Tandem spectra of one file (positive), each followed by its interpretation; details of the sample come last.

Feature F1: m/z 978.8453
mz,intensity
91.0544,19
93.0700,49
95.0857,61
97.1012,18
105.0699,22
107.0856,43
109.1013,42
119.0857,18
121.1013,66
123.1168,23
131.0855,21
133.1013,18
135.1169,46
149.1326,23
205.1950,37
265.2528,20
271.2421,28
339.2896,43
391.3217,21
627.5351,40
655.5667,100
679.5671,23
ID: triacylglycerol; TG 60:7; C63H108O6; [M+NH4]+. RT = 71.4 min

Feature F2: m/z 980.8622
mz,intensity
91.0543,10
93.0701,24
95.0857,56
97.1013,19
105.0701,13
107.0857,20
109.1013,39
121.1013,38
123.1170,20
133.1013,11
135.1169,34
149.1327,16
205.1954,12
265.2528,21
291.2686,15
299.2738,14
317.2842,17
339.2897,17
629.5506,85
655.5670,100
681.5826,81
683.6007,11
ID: Level 3: TG 60:6 | C63H110O6 | [M+NH4]+. Sum composition; the individual chains are not resolved. RT = 71.5 min

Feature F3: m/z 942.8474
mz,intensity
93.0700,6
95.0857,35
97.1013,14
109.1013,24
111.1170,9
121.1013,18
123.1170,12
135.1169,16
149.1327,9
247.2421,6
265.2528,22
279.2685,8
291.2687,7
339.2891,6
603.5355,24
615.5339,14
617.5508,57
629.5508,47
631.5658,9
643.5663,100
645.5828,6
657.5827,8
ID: triacylglycerol; TG 57:4; C60H108O6; [M+NH4]+. Sum composition; the individual chains are not resolved. RT = 71.6 min

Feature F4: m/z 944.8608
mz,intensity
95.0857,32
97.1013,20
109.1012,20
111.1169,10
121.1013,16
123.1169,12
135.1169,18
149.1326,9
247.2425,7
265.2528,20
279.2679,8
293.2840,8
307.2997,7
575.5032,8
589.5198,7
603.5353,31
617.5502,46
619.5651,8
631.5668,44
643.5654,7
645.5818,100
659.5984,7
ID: Peaks explained: 645.5818 C42H77O4+, 617.5502 C40H73O4+. Level 3: TG 57:3 | C60H110O6 | [M+NH4]+. Sum composition; the individual chains are not resolved. RT = 72.1 min

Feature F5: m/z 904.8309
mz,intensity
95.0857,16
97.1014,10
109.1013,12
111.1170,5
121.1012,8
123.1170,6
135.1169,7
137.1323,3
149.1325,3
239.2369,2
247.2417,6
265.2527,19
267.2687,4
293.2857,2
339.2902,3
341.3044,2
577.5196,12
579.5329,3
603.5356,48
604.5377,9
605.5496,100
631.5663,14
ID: Peaks explained: 631.5663 C41H75O4+, 605.5496 C39H73O4+, 603.5356 C39H71O4+, 265.2527 C18H33O+, 109.1013 C8H13+, 95.0857 C7H11+. [M+NH4]+ of TG 54:2, C57H106O6 (rule-based lipid annotation). Sum composition; the individual chains are not resolved. RT = 72.2 min

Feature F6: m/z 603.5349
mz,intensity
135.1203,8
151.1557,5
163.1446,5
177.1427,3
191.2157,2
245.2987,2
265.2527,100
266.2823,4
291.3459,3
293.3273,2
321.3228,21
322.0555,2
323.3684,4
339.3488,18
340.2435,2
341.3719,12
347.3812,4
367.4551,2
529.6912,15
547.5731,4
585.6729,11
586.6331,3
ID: Ion formula C39H71O4+; adduct and structure open. RT = 72.2 min

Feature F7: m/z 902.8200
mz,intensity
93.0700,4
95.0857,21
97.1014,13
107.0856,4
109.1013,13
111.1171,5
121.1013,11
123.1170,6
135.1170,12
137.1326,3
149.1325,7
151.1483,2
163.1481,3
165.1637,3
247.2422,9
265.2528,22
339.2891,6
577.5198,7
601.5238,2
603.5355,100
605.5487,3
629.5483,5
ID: Lipid: TG 54:3 (C57H104O6, [M+NH4]+). RT = 72.5 min

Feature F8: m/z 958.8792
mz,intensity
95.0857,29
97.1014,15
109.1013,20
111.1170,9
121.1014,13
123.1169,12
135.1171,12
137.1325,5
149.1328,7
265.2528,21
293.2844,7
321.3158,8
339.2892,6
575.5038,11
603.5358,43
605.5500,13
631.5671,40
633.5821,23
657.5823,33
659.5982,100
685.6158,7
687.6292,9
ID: triacylglycerol; TG 58:3; C61H112O6; [M+NH4]+. RT = 72.5 min

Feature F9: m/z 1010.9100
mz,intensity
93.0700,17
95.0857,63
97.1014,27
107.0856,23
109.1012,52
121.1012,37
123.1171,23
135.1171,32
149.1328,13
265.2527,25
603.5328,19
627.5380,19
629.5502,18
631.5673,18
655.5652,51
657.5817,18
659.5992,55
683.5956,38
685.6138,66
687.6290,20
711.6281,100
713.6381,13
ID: [M+NH4]+ of TG 62:5, C65H116O6 (rule-based lipid annotation). Only the total of carbons and double bonds is known. RT = 72.6 min

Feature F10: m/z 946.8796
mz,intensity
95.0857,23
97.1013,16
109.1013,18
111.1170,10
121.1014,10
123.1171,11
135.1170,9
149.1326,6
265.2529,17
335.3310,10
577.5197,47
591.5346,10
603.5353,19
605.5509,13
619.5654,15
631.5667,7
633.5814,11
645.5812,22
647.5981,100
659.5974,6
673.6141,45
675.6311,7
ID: triacylglycerol; TG 57:2; C60H112O6; [M+NH4]+. RT = 72.7 min

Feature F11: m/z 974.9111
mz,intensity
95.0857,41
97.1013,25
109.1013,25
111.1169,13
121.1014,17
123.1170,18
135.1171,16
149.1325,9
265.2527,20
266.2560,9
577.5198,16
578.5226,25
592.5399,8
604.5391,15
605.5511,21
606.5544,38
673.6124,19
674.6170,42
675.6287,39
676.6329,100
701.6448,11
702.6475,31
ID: triacylglycerol; TG 59:2; C62H116O6; [M+NH4]+. Only the total of carbons and double bonds is known. RT = 73.2 min

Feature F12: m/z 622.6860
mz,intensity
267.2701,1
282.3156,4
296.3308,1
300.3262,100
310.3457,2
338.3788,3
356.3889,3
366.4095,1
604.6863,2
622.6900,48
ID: Main product ions: 300.3262 C19H42NO+, 282.3156 C19H40N+. Tentative composition C42H88NO+. RT = 73.5 min

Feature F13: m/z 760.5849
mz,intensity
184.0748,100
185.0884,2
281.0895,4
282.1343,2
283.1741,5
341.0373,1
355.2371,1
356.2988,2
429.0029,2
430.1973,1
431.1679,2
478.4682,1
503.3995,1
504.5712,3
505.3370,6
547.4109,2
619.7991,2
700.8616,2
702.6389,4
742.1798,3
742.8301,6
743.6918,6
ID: Fragments are those of a phosphatidylcholine. Mass fits PC 34:1, C42H82NO8P, as [M+H]+. RT = 78.4 min

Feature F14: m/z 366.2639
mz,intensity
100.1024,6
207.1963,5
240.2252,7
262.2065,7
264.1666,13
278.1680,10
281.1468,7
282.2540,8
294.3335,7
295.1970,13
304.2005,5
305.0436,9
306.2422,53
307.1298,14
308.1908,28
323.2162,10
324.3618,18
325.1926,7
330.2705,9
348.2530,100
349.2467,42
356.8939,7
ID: Main product ions: 348.2530 C21H34NO3+, 306.2422 C19H32NO2+. Ion formula C21H36NO4+; adduct and structure open. RT = 80.8 min

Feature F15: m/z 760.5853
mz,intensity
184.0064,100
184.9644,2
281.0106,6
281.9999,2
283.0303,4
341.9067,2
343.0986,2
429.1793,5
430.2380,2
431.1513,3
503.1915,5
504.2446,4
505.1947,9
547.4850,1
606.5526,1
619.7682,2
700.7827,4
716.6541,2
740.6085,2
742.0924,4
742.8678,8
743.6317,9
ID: Ion formula C42H83NO8P+; adduct and structure open. Class: Glycerophospholipids. RT = 88.6 min

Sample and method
Species: Homo sapiens
Instrument: LTQ Orbitrap Velos
Study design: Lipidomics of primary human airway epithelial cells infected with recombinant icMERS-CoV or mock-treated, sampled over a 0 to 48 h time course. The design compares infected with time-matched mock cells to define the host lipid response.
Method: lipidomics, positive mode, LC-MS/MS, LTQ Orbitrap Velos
Time: 12 h
Material: primary human airway epithelial cells
Extract: MPLEx chloroform/methanol, lipid phase
Treatment: icMERS-CoV infection
Study: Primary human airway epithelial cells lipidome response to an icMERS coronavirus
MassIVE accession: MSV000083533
